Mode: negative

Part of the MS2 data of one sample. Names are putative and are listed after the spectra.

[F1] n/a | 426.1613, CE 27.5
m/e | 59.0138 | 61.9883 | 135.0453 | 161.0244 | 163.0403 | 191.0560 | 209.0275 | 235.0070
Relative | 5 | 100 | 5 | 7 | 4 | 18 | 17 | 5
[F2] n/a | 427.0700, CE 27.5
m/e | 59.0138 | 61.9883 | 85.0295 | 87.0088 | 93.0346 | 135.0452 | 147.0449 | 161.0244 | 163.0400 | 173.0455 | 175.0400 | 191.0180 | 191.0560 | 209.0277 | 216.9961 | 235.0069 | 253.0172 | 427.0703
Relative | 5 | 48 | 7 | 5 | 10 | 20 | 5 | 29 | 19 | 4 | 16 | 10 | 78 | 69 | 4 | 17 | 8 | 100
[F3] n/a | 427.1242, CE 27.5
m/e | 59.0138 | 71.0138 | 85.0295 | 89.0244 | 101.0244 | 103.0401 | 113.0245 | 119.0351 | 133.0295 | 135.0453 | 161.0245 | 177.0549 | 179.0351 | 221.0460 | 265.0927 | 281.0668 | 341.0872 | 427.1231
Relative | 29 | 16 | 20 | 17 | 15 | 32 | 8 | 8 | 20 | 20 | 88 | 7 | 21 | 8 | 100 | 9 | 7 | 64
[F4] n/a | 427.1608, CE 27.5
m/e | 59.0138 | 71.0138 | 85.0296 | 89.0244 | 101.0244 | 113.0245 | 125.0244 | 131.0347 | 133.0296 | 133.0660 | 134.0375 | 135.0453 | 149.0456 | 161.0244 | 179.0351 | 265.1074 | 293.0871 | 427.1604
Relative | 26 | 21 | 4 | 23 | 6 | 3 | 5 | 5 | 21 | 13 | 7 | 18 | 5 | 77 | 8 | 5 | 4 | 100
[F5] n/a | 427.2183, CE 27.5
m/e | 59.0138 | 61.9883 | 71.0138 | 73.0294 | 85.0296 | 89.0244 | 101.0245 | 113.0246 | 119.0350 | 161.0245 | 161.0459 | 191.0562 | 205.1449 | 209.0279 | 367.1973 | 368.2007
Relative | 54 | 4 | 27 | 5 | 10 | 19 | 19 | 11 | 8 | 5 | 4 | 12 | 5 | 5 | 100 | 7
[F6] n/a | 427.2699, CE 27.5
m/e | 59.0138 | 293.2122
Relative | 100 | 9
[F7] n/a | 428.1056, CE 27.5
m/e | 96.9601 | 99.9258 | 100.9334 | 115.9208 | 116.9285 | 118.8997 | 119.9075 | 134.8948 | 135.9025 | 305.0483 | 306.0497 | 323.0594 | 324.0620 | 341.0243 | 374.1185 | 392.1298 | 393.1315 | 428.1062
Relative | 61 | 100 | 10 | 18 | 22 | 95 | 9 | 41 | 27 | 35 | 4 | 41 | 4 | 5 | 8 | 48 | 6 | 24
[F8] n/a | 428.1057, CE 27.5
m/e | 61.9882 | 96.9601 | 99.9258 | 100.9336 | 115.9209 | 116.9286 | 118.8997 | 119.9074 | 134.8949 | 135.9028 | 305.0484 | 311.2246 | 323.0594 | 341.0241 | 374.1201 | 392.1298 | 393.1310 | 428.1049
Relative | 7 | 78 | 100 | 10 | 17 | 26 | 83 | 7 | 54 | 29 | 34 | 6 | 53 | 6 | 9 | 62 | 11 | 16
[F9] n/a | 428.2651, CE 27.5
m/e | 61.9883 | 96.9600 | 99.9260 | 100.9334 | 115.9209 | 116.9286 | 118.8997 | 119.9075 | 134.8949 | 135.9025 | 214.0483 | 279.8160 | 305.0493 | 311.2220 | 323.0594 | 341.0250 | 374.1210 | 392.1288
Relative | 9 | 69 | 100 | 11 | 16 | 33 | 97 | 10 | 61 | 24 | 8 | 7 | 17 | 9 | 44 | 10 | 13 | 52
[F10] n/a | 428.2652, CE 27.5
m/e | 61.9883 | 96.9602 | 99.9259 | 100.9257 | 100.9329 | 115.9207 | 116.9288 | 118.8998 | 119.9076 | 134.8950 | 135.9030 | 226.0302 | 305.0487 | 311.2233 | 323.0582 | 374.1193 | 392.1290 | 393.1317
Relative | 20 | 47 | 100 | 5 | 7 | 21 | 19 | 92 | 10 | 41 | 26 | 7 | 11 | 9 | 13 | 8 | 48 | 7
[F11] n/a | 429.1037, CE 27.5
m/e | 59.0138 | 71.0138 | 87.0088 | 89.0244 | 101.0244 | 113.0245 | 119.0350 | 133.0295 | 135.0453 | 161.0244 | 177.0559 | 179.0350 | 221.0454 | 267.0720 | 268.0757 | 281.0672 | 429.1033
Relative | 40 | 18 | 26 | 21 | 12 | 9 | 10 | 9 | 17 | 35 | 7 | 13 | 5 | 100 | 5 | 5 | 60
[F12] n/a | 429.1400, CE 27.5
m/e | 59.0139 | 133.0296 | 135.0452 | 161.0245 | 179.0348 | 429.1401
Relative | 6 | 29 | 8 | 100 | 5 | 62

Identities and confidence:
F1 (426.1613): Unassigned.
F2 (427.0700): Ion formula C18H19O10S-; adduct and structure open. Likely class: Organooxygen compounds. (p = 0.93).
Annotated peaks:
59.0138 = C2H3O2-
85.0295 = C4H5O2-
87.0088 = C3H3O3-
93.0346 = C6H5O-
135.0452 = C8H7O2-
147.0449 = C9H7O2-
161.0244 = C9H5O3-
163.0400 = C9H7O3-
173.0455 = C7H9O5-
175.0400 = C10H7O3-
191.0180 = C10H7O2S-
191.0560 = C7H11O6-
209.0277 = C10H9O3S-
235.0069 = C11H7O4S-
253.0172 = C11H9O5S-
427.0703 = C18H19O10S- precursor
F3 (427.1242): Ion formula C19H23O11-; adduct and structure open.
Annotated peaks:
59.0138 = C2H3O2-
71.0138 = C3H3O2-
85.0295 = C4H5O2-
89.0244 = C3H5O3-
101.0244 = C4H5O3-
103.0401 = C4H7O3-
113.0245 = C5H5O3-
119.0351 = C4H7O4-
133.0295 = C8H5O2-
135.0453 = C8H7O2-
161.0245 = C9H5O3-
179.0351 = C9H7O4-
221.0460 = C11H9O5-
265.0927 = C10H17O8-
281.0668 = C13H13O7-
427.1231 = C19H23O11- precursor
F4 (427.1608): Level 3: related to the [M-H]- ion of Grandidentoside, O=C(C=Cc1ccc(O)c(O)c1)OC1C(OC2CCCCC2O)OC(CO)C(O)C1O, with -C (-12.0000 Da). (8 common, 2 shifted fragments) Ion C20H27O10-, neutral C20H28O10. The link is tentative.
Annotated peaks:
59.0138 = C2H3O2-
71.0138 = C3H3O2-
85.0296 = C4H5O2-
89.0244 = C3H5O3-
101.0244 = C4H5O3-
113.0245 = C5H5O3-
133.0296 = C8H5O2-
135.0453 = C8H7O2-
161.0244 = C9H5O3-
179.0351 = C9H7O4-
427.1604 = C20H27O10- precursor
F5 (427.2183): Ion formula C18H35O11-; adduct and structure open. (p = 0.99).
Annotated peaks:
59.0138 = C2H3O2-
71.0138 = C3H3O2-
73.0294 = C3H5O2-
85.0296 = C4H5O2-
89.0244 = C3H5O3-
101.0245 = C4H5O3-
113.0246 = C5H5O3-
119.0350 = C4H7O4-
161.0245 = C9H5O3-
161.0459 = C6H9O5-
191.0562 = C7H11O6-
205.1449 = C10H21O4-
367.1973 = C16H31O9- (C2H4O2 lost)
F6 (427.2699): Ion formula C23H39O7-; adduct and structure open. (p = 1.00).
Annotated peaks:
59.0138 = C2H3O2-
293.2122 = C18H29O3-
F7 (428.1056): No confident match or formula.
F8 (428.1057): Unassigned.
F9 (428.2651): Not annotated.
F10 (428.2652): No annotation.
F11 (429.1037): Ion formula C18H21O12-; adduct and structure open. Likely class: Organooxygen compounds.
Annotated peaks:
59.0138 = C2H3O2-
71.0138 = C3H3O2-
87.0088 = C3H3O3-
89.0244 = C3H5O3-
101.0244 = C4H5O3-
113.0245 = C5H5O3-
119.0350 = C4H7O4-
133.0295 = C8H5O2-
135.0453 = C8H7O2-
161.0244 = C9H5O3-
177.0559 = C10H9O3-
179.0350 = C9H7O4-
221.0454 = C11H9O5-
267.0720 = C9H15O9-
281.0672 = C13H13O7-
429.1033 = C18H21O12- precursor
F12 (429.1400): C19H25O11-; most likely C19H26O11 as [M-H]-. No structure assigned.
Annotated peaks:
59.0139 = C2H3O2-
133.0296 = C8H5O2-
135.0452 = C8H7O2-
161.0245 = C9H5O3-
179.0348 = C9H7O4-
429.1401 = C19H25O11- precursor
